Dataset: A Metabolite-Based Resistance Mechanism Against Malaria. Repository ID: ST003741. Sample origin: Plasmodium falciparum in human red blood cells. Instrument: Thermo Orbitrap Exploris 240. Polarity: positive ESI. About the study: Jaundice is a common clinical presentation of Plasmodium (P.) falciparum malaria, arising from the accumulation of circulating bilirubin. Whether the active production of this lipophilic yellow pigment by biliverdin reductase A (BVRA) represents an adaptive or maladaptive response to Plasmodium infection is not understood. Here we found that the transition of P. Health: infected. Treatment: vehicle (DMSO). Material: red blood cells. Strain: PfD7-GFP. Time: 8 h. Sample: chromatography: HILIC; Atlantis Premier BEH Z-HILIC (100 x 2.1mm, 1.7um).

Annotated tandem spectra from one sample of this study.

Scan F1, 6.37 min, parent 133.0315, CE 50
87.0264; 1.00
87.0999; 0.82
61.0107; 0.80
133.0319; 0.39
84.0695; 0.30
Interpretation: Composition C5H9O2S+; not identified further.
Assigned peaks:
  61.0107 C2H5S+
  87.0264 C4H7S+
  133.0319 C5H9O2S+ precursor

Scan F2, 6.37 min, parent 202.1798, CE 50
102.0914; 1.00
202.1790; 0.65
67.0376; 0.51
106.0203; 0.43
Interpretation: Composition C11H24NO2+; not identified further.
Assigned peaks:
  102.0914 C5H12NO+
  202.1790 C11H24NO2+ precursor

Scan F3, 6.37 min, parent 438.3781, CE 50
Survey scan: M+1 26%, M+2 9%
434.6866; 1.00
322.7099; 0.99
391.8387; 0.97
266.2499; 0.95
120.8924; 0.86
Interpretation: No annotation.

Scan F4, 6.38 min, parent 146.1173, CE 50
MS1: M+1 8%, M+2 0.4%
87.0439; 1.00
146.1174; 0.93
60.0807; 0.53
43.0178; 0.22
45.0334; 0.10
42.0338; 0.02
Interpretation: Composition C7H16NO2+; not identified further.
Assigned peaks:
  43.0178 C2H3O+
  45.0334 C2H5O+
  60.0807 C3H10N+
  87.0439 C4H7O2+
  146.1174 C7H16NO2+ precursor

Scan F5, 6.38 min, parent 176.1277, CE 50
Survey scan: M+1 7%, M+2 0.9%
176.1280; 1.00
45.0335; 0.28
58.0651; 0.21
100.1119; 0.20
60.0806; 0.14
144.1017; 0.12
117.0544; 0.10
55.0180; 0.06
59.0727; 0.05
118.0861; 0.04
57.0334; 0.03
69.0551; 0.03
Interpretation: Composition C8H18NO3+; not identified further.
Assigned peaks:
  45.0335 C2H5O+
  55.0180 C3H3O+
  57.0334 C3H5O+
  58.0651 C3H8N+
  60.0806 C3H10N+
  100.1119 C6H14N+
  117.0544 C5H9O3+
  118.0861 C5H12NO2+
  144.1017 C7H14NO2+
  176.1280 C8H18NO3+ precursor
